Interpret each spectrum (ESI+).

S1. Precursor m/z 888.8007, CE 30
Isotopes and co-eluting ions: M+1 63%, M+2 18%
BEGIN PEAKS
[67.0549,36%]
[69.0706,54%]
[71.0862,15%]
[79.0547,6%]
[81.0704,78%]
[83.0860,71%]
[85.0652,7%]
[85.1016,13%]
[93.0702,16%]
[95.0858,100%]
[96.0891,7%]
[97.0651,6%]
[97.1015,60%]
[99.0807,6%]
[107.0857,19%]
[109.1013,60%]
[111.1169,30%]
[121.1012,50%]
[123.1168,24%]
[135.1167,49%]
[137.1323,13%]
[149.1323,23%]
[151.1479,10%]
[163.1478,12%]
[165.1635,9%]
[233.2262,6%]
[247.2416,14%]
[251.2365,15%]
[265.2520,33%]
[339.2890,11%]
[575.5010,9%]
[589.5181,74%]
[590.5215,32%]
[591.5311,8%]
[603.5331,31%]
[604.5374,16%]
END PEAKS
triacylglycerol; TG 53:3; C56H102O6; [M+NH4]+. RT 1254 s.

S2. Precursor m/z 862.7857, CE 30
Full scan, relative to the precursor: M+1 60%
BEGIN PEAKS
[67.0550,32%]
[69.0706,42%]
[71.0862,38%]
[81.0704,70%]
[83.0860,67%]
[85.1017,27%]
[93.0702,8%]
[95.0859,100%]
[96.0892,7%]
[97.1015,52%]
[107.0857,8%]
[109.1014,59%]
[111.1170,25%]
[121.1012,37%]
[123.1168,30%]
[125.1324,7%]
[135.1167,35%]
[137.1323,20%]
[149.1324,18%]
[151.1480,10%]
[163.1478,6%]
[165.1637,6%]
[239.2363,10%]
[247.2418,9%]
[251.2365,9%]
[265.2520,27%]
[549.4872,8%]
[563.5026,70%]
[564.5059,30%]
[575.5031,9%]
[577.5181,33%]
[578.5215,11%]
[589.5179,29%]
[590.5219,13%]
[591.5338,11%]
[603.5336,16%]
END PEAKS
[M+NH4]+ of TG 51:2, C54H100O6 (rule-based lipid annotation). RT 1249 s.

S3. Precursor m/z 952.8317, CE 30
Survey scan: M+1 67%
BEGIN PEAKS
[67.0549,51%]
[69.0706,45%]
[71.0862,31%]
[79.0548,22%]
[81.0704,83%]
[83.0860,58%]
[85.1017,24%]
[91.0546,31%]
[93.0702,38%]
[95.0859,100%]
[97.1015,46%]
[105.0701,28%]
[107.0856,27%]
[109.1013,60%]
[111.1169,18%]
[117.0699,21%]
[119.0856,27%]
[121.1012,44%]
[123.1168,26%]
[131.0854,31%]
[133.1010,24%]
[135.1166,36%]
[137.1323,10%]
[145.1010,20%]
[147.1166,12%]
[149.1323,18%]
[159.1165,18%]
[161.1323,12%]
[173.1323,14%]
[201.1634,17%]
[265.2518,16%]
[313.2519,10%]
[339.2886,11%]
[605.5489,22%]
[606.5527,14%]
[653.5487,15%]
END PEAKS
Best ion formula, uncertain: C61H110NO6+. RT 1254 s.

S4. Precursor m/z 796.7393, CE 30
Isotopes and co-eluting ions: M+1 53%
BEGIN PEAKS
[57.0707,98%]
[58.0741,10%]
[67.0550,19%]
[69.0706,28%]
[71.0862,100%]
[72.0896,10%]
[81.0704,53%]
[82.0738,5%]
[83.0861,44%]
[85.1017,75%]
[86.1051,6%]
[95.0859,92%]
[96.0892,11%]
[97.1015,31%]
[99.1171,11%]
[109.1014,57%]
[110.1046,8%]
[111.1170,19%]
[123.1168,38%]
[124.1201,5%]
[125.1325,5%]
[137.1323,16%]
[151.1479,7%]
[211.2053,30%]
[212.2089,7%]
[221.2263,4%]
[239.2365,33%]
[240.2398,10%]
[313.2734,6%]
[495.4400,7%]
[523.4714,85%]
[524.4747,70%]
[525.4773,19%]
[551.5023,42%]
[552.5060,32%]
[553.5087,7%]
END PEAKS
Lipid: TG 46:0 (C49H94O6, [M+NH4]+). RT 1245 s.

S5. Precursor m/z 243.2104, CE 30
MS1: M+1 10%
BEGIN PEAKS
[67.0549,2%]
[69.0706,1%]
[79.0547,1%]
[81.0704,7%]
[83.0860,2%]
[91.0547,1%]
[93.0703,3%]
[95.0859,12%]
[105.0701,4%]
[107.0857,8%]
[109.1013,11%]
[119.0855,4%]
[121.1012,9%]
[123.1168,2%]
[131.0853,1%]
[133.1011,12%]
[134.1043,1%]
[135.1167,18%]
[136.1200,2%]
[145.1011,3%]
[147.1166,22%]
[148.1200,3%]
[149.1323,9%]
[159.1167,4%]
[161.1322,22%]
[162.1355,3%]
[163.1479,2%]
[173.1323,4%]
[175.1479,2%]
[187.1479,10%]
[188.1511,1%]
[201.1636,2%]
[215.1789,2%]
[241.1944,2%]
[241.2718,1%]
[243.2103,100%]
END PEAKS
The ion is C18H27+. RT 1255 s.

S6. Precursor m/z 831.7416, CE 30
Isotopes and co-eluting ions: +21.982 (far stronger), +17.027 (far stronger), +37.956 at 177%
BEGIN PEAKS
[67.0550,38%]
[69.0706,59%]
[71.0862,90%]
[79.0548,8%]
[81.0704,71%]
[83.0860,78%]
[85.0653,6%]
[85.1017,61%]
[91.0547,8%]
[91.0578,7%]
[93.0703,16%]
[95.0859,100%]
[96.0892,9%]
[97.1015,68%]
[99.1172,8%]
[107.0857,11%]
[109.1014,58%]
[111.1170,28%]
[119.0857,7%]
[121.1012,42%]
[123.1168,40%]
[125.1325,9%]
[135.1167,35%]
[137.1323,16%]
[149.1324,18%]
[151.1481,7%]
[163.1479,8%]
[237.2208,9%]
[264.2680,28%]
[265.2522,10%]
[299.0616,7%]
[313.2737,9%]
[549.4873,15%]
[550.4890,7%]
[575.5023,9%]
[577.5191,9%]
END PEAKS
Best ion formula, uncertain: C53H99O6+. RT 1246 s.

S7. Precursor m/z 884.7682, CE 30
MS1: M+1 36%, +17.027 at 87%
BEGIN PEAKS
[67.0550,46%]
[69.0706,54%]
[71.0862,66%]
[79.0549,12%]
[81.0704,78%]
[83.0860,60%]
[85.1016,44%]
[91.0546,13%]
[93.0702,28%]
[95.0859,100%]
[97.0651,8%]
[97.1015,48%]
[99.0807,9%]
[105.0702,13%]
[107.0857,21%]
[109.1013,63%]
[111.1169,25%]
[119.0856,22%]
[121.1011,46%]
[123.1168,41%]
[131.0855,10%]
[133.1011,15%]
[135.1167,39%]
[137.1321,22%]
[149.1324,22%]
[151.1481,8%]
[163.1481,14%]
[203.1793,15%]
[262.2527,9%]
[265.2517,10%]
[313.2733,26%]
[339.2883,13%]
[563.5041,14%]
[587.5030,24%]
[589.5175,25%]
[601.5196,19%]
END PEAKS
Best ion formula, uncertain: C56H102NO6+. RT 1243 s.

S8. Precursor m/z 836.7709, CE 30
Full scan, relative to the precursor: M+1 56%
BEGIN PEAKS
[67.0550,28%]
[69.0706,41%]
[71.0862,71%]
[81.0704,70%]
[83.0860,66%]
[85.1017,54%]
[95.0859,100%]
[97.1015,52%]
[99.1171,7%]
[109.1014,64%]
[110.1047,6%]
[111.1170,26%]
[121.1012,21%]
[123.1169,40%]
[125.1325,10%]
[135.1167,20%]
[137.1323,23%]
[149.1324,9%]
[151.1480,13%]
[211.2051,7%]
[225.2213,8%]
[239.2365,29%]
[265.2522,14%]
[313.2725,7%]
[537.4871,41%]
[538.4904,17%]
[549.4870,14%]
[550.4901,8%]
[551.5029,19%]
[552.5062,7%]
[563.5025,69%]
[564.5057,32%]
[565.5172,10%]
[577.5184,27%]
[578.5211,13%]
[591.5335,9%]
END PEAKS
triacylglycerol; TG 49:1; C52H98O6; [M+NH4]+. Only the total of carbons and double bonds is known. RT 1249 s.

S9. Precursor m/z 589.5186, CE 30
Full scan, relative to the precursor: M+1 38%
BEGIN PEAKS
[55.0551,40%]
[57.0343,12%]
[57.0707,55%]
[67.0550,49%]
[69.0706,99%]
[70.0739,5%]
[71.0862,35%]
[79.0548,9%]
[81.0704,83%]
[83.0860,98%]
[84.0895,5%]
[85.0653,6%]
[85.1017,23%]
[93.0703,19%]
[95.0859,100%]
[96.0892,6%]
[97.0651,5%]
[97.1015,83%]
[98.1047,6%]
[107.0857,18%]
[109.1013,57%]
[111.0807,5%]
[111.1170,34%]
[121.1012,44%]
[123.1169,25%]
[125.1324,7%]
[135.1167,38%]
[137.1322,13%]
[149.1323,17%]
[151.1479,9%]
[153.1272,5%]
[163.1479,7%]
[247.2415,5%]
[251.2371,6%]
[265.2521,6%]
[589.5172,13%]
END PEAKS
The ion is C38H69O4+. Class: Glycerolipids. RT 1252 s.

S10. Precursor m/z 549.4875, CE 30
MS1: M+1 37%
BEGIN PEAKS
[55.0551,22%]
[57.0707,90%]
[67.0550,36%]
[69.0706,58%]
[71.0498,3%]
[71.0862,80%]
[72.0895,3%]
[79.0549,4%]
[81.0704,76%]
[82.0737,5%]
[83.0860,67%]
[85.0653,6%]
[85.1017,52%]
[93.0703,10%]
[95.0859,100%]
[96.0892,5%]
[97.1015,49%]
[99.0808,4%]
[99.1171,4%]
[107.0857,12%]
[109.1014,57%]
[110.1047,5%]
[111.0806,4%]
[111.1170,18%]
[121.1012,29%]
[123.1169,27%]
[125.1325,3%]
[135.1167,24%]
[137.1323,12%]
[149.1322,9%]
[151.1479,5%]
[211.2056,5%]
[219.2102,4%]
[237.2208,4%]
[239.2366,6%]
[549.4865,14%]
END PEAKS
The ion is C35H65O4+. Class: Glycerolipids. Co-elutes with S6, which gives this ion as a fragment: possibly formed in the source. RT 1244 s.

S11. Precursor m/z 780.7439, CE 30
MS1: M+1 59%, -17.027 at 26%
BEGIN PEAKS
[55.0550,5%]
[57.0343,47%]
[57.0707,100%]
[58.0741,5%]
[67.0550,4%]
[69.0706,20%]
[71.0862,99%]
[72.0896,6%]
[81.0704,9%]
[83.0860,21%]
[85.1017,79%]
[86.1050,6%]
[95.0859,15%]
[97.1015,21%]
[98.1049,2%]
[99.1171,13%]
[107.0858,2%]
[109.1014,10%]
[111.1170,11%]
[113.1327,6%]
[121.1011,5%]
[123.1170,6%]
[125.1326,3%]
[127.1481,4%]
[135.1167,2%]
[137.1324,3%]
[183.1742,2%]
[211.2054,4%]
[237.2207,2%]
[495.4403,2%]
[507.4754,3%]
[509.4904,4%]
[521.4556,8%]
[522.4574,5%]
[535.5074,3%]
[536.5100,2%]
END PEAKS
Ion C49H98NO5+, likely [M+NH4]+ of C49H94O5; structure open. Class: Glycerolipids. RT 1251 s.

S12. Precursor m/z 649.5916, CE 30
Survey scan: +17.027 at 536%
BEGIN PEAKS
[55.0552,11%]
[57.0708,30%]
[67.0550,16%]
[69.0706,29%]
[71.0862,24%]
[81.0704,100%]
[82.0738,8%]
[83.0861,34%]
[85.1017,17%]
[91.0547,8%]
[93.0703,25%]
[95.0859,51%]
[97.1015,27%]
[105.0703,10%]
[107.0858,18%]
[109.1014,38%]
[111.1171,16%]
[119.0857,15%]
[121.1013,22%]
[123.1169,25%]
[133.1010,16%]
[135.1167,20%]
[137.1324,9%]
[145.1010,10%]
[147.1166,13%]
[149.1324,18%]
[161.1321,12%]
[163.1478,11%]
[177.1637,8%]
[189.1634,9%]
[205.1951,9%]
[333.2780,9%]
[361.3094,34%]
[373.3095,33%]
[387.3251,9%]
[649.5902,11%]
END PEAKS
The ion is C45H77O2+. Class: Steroids and steroid derivatives. RT 1244 s.

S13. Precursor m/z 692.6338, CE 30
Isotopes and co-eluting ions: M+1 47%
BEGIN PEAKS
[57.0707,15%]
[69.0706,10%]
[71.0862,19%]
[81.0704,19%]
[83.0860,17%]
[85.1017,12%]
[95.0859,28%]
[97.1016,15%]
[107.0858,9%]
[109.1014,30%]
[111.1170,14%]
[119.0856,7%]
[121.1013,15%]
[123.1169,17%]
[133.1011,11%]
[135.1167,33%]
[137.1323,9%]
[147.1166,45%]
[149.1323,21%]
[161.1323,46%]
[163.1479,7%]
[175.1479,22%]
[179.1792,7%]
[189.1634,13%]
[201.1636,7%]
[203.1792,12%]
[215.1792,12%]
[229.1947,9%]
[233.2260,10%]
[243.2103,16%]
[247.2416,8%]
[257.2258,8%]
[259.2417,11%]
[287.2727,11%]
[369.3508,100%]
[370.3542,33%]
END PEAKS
[M+NH4]+ of CE 20:3, C47H78O2 (rule-based lipid annotation). RT 1247 s.

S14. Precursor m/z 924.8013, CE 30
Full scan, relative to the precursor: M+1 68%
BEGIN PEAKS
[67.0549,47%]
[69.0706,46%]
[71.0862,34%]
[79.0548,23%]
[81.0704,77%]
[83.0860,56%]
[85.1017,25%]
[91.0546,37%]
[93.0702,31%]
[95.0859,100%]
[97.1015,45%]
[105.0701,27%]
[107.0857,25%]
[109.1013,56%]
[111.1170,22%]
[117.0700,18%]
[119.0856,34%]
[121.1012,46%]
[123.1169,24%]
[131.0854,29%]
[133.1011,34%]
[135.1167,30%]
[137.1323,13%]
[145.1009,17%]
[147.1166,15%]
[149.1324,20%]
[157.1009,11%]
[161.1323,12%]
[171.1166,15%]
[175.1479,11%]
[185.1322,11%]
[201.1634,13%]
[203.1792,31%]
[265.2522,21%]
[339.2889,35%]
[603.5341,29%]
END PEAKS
Best ion formula, uncertain: C59H106NO6+. RT 1249 s.

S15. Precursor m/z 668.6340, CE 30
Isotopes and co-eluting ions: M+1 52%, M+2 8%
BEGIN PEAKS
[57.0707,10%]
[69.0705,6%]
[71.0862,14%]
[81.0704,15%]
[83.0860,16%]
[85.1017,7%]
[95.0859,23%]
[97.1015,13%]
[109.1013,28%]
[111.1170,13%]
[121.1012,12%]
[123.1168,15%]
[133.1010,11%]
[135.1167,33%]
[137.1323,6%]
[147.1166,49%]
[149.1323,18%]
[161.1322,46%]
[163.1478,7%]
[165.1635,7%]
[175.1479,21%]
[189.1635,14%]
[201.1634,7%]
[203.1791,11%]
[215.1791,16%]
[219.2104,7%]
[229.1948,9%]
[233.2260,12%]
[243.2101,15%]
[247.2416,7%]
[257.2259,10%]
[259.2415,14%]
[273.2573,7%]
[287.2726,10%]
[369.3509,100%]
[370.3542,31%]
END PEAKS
cholesteryl ester; CE 18:1; C45H78O2; [M+NH4]+. The chain is known only by its carbons and double bonds. RT 1255 s.

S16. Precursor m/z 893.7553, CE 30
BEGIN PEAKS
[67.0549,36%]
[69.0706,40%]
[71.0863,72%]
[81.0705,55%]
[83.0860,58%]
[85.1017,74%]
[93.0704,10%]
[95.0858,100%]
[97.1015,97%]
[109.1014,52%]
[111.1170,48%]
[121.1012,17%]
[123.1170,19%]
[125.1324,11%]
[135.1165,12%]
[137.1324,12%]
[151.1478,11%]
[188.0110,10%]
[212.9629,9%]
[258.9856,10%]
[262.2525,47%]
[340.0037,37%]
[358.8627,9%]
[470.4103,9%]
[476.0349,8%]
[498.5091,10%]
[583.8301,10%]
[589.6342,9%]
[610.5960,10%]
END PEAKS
Best ion formula, uncertain: C56H102NaO6+. RT 1253 s.

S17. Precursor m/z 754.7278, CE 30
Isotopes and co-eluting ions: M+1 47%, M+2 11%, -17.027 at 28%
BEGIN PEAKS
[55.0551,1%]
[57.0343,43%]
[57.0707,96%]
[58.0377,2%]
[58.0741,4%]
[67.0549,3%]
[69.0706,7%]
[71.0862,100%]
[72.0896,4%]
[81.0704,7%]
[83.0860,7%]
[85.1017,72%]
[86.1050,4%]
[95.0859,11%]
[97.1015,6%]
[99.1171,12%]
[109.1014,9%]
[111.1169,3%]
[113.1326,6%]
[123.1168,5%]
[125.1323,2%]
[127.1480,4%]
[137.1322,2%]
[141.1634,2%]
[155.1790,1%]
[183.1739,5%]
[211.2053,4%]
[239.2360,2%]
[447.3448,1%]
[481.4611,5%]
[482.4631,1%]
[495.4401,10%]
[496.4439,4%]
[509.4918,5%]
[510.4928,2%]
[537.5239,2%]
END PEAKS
Ion C47H96NO5+, likely [M+NH4]+ of C47H92O5; structure open. RT 1248 s.

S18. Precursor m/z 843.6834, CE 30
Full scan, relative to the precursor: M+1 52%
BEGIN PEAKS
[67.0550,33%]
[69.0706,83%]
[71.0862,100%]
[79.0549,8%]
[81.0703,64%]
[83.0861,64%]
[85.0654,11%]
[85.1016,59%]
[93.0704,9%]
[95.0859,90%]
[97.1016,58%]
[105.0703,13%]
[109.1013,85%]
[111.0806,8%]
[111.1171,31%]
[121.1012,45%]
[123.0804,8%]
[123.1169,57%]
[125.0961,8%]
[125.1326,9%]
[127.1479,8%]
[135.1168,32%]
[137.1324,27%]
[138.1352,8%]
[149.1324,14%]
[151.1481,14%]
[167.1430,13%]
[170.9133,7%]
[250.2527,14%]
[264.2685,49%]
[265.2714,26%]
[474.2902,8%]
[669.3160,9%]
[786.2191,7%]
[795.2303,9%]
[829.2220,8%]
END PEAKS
Best ion formula, uncertain: C51H96KO6+. RT 1244 s.

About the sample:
Organism: Cricetulus griseus
Acquired on: Thermo Q Exactive Orbitrap
Study design: Lipidomics of Golgi membrane from Chinese hamster ovary cells to detect short acyl chain phosphatidylcholines. The finding suggests how short phosphatidic acid and diacylglycerol could be generated for COPI vesicle fission. Only one run is present, so there is no comparison.
Run details: material: Golgi membrane from CHO cells; extract: acidified chloroform/methanol (1:2); Golgi membrane sample; chromatography: Reversed phase; ACQUITY BEH C8 column (2.1 × 100 mm, 1.7 µm)
Project: Analysis of short chain phosphatidylcholine (PC) on the Golgi membrane
Accession: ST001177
